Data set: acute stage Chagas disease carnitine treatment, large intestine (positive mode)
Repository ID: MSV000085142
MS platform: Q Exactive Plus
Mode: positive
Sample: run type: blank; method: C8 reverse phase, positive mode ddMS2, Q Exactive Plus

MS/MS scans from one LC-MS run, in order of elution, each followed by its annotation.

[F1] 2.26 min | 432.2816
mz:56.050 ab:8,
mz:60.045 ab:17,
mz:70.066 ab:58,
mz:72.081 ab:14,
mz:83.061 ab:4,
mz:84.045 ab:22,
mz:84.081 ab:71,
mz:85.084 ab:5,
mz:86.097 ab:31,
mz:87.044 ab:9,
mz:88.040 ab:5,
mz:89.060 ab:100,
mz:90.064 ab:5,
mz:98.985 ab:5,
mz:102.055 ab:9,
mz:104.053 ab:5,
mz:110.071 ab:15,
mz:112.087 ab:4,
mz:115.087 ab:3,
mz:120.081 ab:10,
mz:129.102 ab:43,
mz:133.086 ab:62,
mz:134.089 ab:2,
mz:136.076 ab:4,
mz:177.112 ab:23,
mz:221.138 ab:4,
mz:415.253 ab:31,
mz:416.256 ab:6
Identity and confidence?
Ion formula C18H42NO10+; adduct and structure open. Class: Organooxygen compounds. Confidence 1.00.
Peak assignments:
87.044 C4H7O2+
89.060 C4H9O2+
133.086 C6H13O3+
177.112 C8H17O4+
221.138 C10H21O5+

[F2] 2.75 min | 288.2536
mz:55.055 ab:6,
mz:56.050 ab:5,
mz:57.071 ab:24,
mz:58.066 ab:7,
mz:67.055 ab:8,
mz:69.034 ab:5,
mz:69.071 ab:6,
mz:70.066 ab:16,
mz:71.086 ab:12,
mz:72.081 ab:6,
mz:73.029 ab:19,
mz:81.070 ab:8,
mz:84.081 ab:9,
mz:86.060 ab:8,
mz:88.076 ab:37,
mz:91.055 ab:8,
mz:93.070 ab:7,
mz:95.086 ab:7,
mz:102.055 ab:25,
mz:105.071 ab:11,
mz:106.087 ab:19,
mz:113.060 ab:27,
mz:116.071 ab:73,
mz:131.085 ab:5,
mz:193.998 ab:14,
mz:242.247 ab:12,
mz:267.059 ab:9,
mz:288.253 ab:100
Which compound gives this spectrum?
C16H34NO3+; most likely C16H33NO3 as [M+H]+. No structure assigned. Confidence 0.83.
Peak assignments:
55.055 C4H7+
56.050 C3H6N+
57.071 C4H9+
58.066 C3H8N+
67.055 C5H7+
69.034 C4H5O+
69.071 C5H9+
70.066 C4H8N+
71.086 C5H11+
72.081 C4H10N+
73.029 C3H5O2+
81.070 C6H9+
84.081 C5H10N+
86.060 C4H8NO+
88.076 C4H10NO+
91.055 C7H7+
93.070 C7H9+
95.086 C7H11+
102.055 C4H8NO2+
105.071 C8H9+
106.087 C4H12NO2+
113.060 C6H9O2+
116.071 C5H10NO2+
131.085 C10H11+
288.253 precursor
Possible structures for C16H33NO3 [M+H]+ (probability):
2-(dodecylamino)-3-hydroxybutanoic acid, CCCCCCCCCCCCNC(C(=O)O)C(C)O (0.30)
CCCCCCCCCCCCCNC(CO)C(=O)O (0.07)
none of these (0.63)

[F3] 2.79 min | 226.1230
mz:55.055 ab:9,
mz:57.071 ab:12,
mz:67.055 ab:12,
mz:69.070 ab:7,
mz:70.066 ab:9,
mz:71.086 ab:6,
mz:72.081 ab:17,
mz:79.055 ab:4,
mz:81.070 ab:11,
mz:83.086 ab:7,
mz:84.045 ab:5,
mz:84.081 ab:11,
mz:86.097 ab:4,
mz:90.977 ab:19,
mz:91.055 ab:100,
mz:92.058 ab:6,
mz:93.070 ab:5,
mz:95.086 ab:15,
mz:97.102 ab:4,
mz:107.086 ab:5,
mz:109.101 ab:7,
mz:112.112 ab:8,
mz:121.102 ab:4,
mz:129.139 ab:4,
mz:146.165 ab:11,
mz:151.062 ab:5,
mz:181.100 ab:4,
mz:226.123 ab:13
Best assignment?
C15H16NO+; most likely C15H15NO as [M+H]+. No structure assigned. Confidence 0.91.
Peak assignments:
55.055 C4H7+
57.071 C4H9+
67.055 C5H7+
69.070 C5H9+
70.066 C4H8N+
71.086 C5H11+
72.081 C4H10N+
79.055 C6H7+
81.070 C6H9+
83.086 C6H11+
84.045 C4H6NO+
84.081 C5H10N+
91.055 C7H7+
93.070 C7H9+
95.086 C7H11+
107.086 C8H11+
226.123 precursor

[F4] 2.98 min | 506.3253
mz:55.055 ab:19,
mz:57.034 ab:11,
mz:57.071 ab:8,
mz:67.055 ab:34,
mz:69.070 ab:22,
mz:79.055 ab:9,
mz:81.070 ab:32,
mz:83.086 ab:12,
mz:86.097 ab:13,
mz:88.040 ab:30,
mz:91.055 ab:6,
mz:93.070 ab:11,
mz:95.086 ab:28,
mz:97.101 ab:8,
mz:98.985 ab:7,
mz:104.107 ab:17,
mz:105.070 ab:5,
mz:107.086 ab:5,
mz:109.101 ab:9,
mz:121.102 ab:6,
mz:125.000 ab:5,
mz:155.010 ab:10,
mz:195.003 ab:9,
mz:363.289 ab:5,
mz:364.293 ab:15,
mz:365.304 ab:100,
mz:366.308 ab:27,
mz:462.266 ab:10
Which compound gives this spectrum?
Fragments are those of a lysophosphatidylethanolamine. Mass fits LPE 20:2, C25H48NO7P, as [M+H]+. Double-bond position and branching are not determined.
Peak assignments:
55.055 C4H7+
57.034 C3H5O+
57.071 C4H9+
67.055 C5H7+
69.070 C5H9+
79.055 C6H7+
81.070 C6H9+
83.086 C6H11+
88.040 C3H6NO2+
91.055 C7H7+
93.070 C7H9+
95.086 C7H11+
97.101 C7H13+
98.985 H4O4P+
105.070 C8H9+
107.086 C8H11+
109.101 C8H13+
155.010 C3H8O5P+

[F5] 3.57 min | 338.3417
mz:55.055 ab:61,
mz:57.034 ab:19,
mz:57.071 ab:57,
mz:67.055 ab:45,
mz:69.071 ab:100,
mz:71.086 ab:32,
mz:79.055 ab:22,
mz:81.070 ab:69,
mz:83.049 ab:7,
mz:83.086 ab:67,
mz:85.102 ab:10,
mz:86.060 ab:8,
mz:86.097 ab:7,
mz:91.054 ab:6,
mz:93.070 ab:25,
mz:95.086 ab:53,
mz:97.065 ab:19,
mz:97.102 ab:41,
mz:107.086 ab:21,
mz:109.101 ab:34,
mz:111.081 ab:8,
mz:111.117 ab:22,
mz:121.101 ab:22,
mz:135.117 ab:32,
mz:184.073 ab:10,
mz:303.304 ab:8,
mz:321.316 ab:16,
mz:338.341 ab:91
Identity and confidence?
Ion formula C22H44NO+; adduct and structure open. Confidence 1.00.
Peak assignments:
55.055 C4H7+
57.034 C3H5O+
57.071 C4H9+
67.055 C5H7+
69.071 C5H9+
71.086 C5H11+
79.055 C6H7+
81.070 C6H9+
83.049 C5H7O+
83.086 C6H11+
85.102 C6H13+
86.060 C4H8NO+
86.097 C5H12N+
91.054 C7H7+
93.070 C7H9+
95.086 C7H11+
97.065 C6H9O+
97.102 C7H13+
107.086 C8H11+
109.101 C8H13+
111.081 C7H11O+
111.117 C8H15+
135.117 C10H15+
321.316 C22H41O+
338.341 precursor

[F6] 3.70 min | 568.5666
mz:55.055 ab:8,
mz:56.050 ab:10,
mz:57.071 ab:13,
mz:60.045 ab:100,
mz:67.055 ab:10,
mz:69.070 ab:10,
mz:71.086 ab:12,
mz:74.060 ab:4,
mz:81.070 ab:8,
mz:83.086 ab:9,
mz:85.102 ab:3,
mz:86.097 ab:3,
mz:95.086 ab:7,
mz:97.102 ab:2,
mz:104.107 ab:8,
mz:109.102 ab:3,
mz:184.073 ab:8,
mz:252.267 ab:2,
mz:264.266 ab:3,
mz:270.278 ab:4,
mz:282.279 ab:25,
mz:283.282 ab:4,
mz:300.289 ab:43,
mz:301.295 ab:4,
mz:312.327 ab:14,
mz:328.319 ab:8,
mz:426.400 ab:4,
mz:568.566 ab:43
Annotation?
Ion formula C36H74NO3+; adduct and structure open. Confidence 0.95.
Peak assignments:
55.055 C4H7+
56.050 C3H6N+
57.071 C4H9+
60.045 C2H6NO+
67.055 C5H7+
69.070 C5H9+
71.086 C5H11+
81.070 C6H9+
83.086 C6H11+
95.086 C7H11+
104.107 C5H14NO+
312.327 C20H42NO+
568.566 precursor
Possible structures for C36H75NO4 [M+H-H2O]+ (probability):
CCCCCCCCCCCCCCCCCC(O)NC(CO)C(O)C(O)CCCCCCCCCCCCCC (in silico) (0.17)
none of these (0.83)

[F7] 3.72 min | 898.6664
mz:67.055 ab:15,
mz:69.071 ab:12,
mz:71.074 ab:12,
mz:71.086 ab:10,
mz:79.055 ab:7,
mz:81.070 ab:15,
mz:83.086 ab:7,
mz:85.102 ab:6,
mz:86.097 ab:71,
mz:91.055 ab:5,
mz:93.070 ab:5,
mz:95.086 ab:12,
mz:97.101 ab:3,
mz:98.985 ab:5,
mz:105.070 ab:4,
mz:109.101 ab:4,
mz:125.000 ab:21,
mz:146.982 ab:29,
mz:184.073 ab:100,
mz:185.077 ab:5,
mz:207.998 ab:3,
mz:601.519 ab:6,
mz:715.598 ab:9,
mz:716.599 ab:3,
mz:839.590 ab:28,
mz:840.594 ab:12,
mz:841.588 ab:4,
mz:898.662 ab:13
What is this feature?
Ion formula C52H94NNaO7P+; adduct and structure open. Class: Glycerophospholipids. This ion alone may not settle the call. Confidence 0.92.
Peak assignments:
67.055 C5H7+
69.071 C5H9+
71.086 C5H11+
79.055 C6H7+
81.070 C6H9+
83.086 C6H11+
85.102 C6H13+
86.097 C5H12N+
91.055 C7H7+
93.070 C7H9+
95.086 C7H11+
109.101 C8H13+
146.982 C2H5NaO4P+
898.662 precursor

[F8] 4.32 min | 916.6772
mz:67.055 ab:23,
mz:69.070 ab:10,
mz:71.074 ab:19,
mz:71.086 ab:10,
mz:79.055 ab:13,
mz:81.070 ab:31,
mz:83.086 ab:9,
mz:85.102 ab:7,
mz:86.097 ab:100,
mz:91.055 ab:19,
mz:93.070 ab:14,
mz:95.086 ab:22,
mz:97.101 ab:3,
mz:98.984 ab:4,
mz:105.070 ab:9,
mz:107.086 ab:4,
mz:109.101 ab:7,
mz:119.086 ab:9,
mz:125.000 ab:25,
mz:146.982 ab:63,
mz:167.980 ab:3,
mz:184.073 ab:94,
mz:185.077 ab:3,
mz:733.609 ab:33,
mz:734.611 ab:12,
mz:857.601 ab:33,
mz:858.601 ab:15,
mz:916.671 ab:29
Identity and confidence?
Ion formula C52H96NNaO8P+; adduct and structure open. Class: Glycerophospholipids. This ion alone may not settle the call. Confidence 0.94.
Peak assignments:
67.055 C5H7+
69.070 C5H9+
71.086 C5H11+
79.055 C6H7+
81.070 C6H9+
83.086 C6H11+
85.102 C6H13+
86.097 C5H12N+
91.055 C7H7+
93.070 C7H9+
95.086 C7H11+
105.070 C8H9+
109.101 C8H13+
119.086 C9H11+
146.982 C2H5NaO4P+
858.601 C48H86NNaO8P+
916.671 precursor

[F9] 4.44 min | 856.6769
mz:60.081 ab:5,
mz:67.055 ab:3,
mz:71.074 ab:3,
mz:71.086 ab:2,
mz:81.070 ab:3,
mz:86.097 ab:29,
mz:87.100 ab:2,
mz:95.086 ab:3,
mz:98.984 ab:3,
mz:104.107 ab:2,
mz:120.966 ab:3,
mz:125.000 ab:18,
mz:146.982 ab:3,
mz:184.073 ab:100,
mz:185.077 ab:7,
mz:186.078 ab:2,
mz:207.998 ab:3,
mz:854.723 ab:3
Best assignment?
C49H95NO8P+; most likely C49H94NO8P as [M+H]+. No structure assigned. Class: Glycerophospholipids. Confidence 0.95.
Peak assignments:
60.081 C3H10N+
86.097 C5H12N+
125.000 C2H6O4P+
184.073 C5H15NO4P+

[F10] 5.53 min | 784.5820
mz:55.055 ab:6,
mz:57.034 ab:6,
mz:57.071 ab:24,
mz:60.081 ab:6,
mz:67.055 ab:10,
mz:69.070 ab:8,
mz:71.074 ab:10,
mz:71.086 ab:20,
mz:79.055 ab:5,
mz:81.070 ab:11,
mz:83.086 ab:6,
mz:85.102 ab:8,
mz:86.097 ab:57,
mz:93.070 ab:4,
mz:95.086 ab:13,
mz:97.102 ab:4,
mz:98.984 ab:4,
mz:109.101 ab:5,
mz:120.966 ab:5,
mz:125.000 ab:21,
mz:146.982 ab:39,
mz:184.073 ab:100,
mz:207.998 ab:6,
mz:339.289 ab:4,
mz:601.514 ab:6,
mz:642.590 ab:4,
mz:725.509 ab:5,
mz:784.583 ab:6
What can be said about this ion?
Ion formula C42H84NNaO8P+; adduct and structure open. Class: Glycerophospholipids. Confidence 0.95.
Peak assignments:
55.055 C4H7+
57.034 C3H5O+
57.071 C4H9+
60.081 C3H10N+
67.055 C5H7+
69.070 C5H9+
71.086 C5H11+
79.055 C6H7+
81.070 C6H9+
83.086 C6H11+
85.102 C6H13+
86.097 C5H12N+
95.086 C7H11+
109.101 C8H13+
146.982 C2H5NaO4P+
207.998 C3H8NNaO6P+
784.583 precursor

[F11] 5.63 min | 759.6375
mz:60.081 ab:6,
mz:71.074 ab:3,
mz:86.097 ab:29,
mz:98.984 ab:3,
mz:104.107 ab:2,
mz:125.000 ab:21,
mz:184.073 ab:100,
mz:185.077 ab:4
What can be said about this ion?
Level 3: SM 38:1;O2 | C43H87N2O6P | [M+H]+. Sum composition; the individual chains are not resolved.
Peak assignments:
60.081 C3H10N+
86.097 C5H12N+
125.000 C2H6O4P+
184.073 C5H15NO4P+
